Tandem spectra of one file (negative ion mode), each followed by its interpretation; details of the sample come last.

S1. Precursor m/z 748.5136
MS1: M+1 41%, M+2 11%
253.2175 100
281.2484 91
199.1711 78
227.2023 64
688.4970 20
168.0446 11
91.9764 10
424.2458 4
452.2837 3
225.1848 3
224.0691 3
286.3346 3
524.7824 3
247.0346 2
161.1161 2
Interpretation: Level 3: PC 30:1 | C38H74NO8P | [M+HCOO]-. Elutes at 7.2 min. Energy setting: 27.5.
Fragment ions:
- 168.0446 = C4H11NO4P-
- 199.1711 = C12H23O2-
- 227.2023 = C14H27O2-
- 253.2175 = C16H29O2-
- 281.2484 = C18H33O2-
- 424.2458 = C19H39NO7P-
- 688.4970 = C37H71NO8P- loss of C2H4O2

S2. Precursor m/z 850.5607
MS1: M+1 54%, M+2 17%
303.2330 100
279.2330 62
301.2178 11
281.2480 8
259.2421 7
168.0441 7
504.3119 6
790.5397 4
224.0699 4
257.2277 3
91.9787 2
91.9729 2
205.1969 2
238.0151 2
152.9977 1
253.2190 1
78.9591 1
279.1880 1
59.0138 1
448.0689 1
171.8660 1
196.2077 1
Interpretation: Level 3: PC 18:2_20:4 | C46H80NO8P | [M+HCOO]-. Elutes at 7.9 min. Energy setting: 27.5.
Fragment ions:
- 168.0441 = C4H11NO4P-
- 259.2421 = C19H31-
- 279.2330 = C18H31O2-
- 281.2480 = C18H33O2-
- 301.2178 = C20H29O2-
- 303.2330 = C20H31O2-
- 504.3119 = C25H47NO7P-
- 790.5397 = C45H77NO8P- loss of C2H4O2

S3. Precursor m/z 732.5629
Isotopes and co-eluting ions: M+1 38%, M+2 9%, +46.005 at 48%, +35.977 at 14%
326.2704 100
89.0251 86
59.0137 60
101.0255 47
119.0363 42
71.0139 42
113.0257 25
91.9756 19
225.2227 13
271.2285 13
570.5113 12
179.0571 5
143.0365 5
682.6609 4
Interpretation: Lipid HexCer 34:0;O4 (C40H79NO10, [M-H]-); chains and positions are not fixed. (p = 0.90). Elutes at 7.8 min. Energy setting: 27.5.
Fragment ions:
- 59.0137 = C2H3O2-
- 71.0139 = C3H3O2-
- 89.0251 = C3H5O3-
- 101.0255 = C4H5O3-
- 113.0257 = C5H5O3-
- 119.0363 = C4H7O4-
- 143.0365 = C6H7O4-
- 179.0571 = C6H11O6-
- 225.2227 = C15H29O-
- 271.2285 = C16H31O3-
- 326.2704 = C19H36NO3-
- 570.5113 = C34H68NO5- loss of C6H10O5

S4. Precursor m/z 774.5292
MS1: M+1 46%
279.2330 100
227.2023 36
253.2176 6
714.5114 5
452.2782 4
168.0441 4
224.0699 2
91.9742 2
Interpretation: Fragments are those of a phosphatidylcholine. Mass fits PC 14:0_18:2, C40H76NO8P, as [M+HCOO]-. Elutes at 7.5 min. Energy setting: 27.5.
Fragment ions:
- 227.2023 = C14H27O2-
- 253.2176 = C16H29O2-
- 279.2330 = C18H31O2-
- 714.5114 = C39H73NO8P- loss of C2H4O2

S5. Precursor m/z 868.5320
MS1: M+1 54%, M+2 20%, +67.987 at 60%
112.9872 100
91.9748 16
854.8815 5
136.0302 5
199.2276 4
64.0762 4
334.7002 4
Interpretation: Composition C44H80NNaO12P-; not identified further. Another ion of the same compound would help confirm this. (p = 0.97). Elutes at 7.6 min. Energy setting: 27.5.

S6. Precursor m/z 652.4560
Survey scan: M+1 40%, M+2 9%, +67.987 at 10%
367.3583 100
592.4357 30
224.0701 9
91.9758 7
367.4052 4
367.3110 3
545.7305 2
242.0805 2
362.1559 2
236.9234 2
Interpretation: Level 3: LPC 24:0 | C32H66NO7P | [M+HCOO]-. Elutes at 7.4 min. Energy setting: 27.5.
Fragment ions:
- 224.0701 = C7H15NO5P-
- 367.3583 = C24H47O2-
- 592.4357 = C31H63NO7P- loss of C2H4O2

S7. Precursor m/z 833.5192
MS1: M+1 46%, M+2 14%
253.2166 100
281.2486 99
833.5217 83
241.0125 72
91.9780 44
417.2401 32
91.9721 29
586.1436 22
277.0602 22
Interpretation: phosphatidylinositol; PI 16:1_18:1; C43H79O13P; [M-H]-. Chain lengths come from the fragments; sn-positions and double-bond positions are open. Elutes at 7.8 min. Energy setting: 27.5.
Fragment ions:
- 241.0125 = C6H10O8P-
- 253.2166 = C16H29O2-
- 281.2486 = C18H33O2-
- 417.2401 = C21H38O6P-
- 833.5217 = precursor

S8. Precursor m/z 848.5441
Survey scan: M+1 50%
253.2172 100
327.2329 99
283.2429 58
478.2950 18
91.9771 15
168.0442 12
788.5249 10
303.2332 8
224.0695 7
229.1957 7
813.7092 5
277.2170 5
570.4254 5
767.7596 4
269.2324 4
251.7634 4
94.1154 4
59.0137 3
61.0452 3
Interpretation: Lipid: PC 16:1_22:6 (C46H78NO8P, [M+HCOO]-). Elutes at 7.2 min. Energy setting: 27.5.
Fragment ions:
- 168.0442 = C4H11NO4P-
- 224.0695 = C7H15NO5P-
- 229.1957 = C17H25-
- 253.2172 = C16H29O2-
- 277.2170 = C18H29O2-
- 283.2429 = C21H31-
- 303.2332 = C20H31O2-
- 788.5249 = C45H75NO8P- loss of C2H4O2

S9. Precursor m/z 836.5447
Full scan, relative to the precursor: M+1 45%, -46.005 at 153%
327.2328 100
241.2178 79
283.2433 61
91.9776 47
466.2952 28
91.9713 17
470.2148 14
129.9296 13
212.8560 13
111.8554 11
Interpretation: Composition C46H79NO10P-; not identified further. (p = 0.98). Elutes at 7.6 min. Energy setting: 27.5.
Fragment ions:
- 241.2178 = C15H29O2-
- 283.2433 = C21H31-
- 470.2148 = C19H37NO10P-

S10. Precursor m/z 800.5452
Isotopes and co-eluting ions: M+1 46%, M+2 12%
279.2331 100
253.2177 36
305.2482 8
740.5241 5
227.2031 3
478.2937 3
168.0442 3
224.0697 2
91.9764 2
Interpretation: Lipid: PC 16:1_18:2 (C42H78NO8P, [M+HCOO]-). Elutes at 7.8 min. Energy setting: 27.5.
Fragment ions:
- 253.2177 = C16H29O2-
- 279.2331 = C18H31O2-
- 305.2482 = C20H33O2-
- 740.5241 = C41H75NO8P- loss of C2H4O2

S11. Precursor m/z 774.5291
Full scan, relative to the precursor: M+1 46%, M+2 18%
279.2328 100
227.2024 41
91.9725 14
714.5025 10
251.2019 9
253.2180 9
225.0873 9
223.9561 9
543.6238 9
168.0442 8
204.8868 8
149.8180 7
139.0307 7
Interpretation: Fragments are those of a phosphatidylcholine. Mass fits PC 14:0_18:2, C40H76NO8P, as [M+HCOO]-. Elutes at 7.9 min. Energy setting: 27.5.
Fragment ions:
- 168.0442 = C4H11NO4P-
- 227.2024 = C14H27O2-
- 251.2019 = C16H27O2-
- 253.2180 = C16H29O2-
- 279.2328 = C18H31O2-

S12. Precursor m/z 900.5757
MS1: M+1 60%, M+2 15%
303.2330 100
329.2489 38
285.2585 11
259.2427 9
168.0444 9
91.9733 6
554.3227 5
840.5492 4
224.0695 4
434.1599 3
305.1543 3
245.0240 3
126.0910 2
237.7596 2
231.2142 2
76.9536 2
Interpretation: Lipid: PC 20:4_22:5 (C50H82NO8P, [M+HCOO]-). Elutes at 8.0 min. Energy setting: 27.5.
Fragment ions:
- 168.0444 = C4H11NO4P-
- 259.2427 = C19H31-
- 285.2585 = C21H33-
- 303.2330 = C20H31O2-
- 329.2489 = C22H33O2-

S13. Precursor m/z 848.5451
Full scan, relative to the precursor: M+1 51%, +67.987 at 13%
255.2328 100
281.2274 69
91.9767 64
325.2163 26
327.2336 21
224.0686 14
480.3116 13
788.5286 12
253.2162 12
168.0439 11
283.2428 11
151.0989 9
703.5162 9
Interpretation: Head-group and chain ions give phosphatidylcholine: PC 16:1_22:6, C46H78NO8P, [M+HCOO]-. Double-bond positions are not determined. Elutes at 7.5 min. Energy setting: 27.5.
Fragment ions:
- 151.0989 = C6H15O4-
- 168.0439 = C4H11NO4P-
- 224.0686 = C7H15NO5P-
- 253.2162 = C16H29O2-
- 255.2328 = C16H31O2-
- 283.2428 = C21H31-
- 788.5286 = C45H75NO8P- loss of C2H4O2

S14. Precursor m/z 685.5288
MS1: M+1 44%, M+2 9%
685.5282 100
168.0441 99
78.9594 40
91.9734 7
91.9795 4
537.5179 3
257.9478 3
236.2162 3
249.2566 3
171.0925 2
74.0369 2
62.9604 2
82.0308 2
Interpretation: Lipid SM 33:2;O2 (C38H75N2O6P, [M-H]-); chains and positions are not fixed. (p = 0.94). Elutes at 7.2 min. Energy setting: 27.5.
Fragment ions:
- 78.9594 = O3P-
- 168.0441 = C4H11NO4P-
- 685.5282 = precursor

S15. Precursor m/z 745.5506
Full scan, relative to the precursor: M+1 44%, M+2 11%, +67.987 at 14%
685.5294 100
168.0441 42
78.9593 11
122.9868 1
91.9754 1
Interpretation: sphingomyelin; SM 34:2;O2; C39H77N2O6P; [M+HCOO]-. Elutes at 7.2 min. Energy setting: 27.5.
Fragment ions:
- 78.9593 = O3P-
- 168.0441 = C4H11NO4P-
- 685.5294 = C38H74N2O6P- loss of C2H4O2

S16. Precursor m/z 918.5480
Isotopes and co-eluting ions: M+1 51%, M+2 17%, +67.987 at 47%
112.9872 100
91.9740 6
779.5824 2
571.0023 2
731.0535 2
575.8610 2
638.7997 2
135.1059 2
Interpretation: Composition C48H82NNaO12P-; not identified further. Another ion of the same compound would help confirm this. (p = 0.98). Elutes at 7.8 min. Energy setting: 27.5.

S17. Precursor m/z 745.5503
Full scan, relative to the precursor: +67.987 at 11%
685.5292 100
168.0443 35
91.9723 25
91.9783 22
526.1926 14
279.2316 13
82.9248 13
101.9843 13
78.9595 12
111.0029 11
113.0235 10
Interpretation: [M+HCOO]- of SM 34:2;O2, C39H77N2O6P (rule-based lipid annotation). Only the total of carbons and double bonds is known. Elutes at 7.6 min. Energy setting: 27.5.
Fragment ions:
- 78.9595 = O3P-
- 101.9843 = C2NO4-
- 168.0443 = C4H11NO4P-
- 685.5292 = C38H74N2O6P- loss of C2H4O2

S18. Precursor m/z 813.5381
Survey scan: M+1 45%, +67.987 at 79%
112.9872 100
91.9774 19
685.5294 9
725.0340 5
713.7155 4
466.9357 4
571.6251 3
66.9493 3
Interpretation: Composition C41H79N2NaO10P-; not identified further. Another ion of the same compound would help confirm this. (p = 0.97). Elutes at 7.2 min. Energy setting: 27.5.

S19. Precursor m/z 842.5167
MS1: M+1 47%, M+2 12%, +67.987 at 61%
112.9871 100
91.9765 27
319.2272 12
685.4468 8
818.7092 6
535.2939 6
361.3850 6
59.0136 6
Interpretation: Composition C42H78NNaO12P-; not identified further. Another ion of the same compound would help confirm this. (p = 0.96). Elutes at 7.5 min. Energy setting: 27.5.
Fragment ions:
- 59.0136 = C2H3O2-
- 112.9871 = C2H2NaO4-

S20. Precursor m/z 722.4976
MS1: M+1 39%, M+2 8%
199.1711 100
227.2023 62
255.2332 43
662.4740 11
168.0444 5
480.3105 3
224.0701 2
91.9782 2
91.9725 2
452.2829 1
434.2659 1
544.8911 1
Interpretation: Lipid: PC 28:0 (C36H72NO8P, [M+HCOO]-). Elutes at 7.0 min. Energy setting: 27.5.
Fragment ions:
- 168.0444 = C4H11NO4P-
- 199.1711 = C12H23O2-
- 227.2023 = C14H27O2-
- 255.2332 = C16H31O2-
- 662.4740 = C35H69NO8P- loss of C2H4O2

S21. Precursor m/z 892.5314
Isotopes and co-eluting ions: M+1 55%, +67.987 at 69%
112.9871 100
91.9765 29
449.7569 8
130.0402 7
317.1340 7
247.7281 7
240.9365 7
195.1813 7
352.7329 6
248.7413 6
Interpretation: Composition C46H80NNaO12P-; not identified further. Another ion of the same compound would help confirm this. (p = 0.94). Elutes at 7.4 min. Energy setting: 27.5.
Fragment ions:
- 240.9365 = C2H3NaO10P-

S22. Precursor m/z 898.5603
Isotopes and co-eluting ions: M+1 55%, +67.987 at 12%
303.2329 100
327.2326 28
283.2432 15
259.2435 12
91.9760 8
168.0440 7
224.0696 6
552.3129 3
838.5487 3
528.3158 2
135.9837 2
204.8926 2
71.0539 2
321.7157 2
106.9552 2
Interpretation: Ion C51H81NO10P-, likely [M+HCOO]- of C50H80NO8P; structure open. Likely class: Glycerophospholipids. (p = 0.95). Elutes at 7.1 min. Energy setting: 27.5.
Fragment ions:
- 168.0440 = C4H11NO4P-
- 224.0696 = C7H15NO5P-
- 259.2435 = C19H31-
- 283.2432 = C21H31-
- 303.2329 = C20H31O2-

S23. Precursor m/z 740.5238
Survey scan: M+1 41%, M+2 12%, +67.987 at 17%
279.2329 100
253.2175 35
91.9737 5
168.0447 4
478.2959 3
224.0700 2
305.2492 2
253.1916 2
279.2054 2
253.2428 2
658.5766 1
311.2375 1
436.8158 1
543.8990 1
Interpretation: Ion C41H75NO8P-, likely [M-H]- of C41H76NO8P; structure open. Likely class: Glycerophospholipids. (p = 1.00). Elutes at 7.8 min. Energy setting: 27.5.
Fragment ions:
- 253.2175 = C16H29O2-
- 279.2329 = C18H31O2-

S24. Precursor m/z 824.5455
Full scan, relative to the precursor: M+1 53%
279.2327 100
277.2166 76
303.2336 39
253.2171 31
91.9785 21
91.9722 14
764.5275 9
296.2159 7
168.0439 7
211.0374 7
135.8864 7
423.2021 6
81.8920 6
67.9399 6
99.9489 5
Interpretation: Fragments are those of a phosphatidylcholine. Mass fits PC 36:5, C44H78NO8P, as [M+HCOO]-. Elutes at 7.3 min. Energy setting: 27.5.
Fragment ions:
- 168.0439 = C4H11NO4P-
- 211.0374 = C6H12O6P-
- 253.2171 = C16H29O2-
- 277.2166 = C18H29O2-
- 279.2327 = C18H31O2-
- 303.2336 = C20H31O2-
- 764.5275 = C43H75NO8P- loss of C2H4O2

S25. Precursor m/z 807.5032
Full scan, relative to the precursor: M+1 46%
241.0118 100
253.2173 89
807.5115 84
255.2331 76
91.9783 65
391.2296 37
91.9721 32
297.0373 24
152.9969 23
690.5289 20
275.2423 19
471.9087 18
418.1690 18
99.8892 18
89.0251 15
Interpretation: phosphatidylinositol; PI 16:0_16:1; C41H77O13P; [M-H]-. Chain lengths come from the fragments; sn-positions and double-bond positions are open. Elutes at 7.8 min. Energy setting: 27.5.
Fragment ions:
- 89.0251 = C3H5O3-
- 152.9969 = C3H6O5P-
- 241.0118 = C6H10O8P-
- 253.2173 = C16H29O2-
- 255.2331 = C16H31O2-
- 807.5115 = precursor

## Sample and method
Mass spectrometer: Thermo Q Exactive Orbitrap
Sample: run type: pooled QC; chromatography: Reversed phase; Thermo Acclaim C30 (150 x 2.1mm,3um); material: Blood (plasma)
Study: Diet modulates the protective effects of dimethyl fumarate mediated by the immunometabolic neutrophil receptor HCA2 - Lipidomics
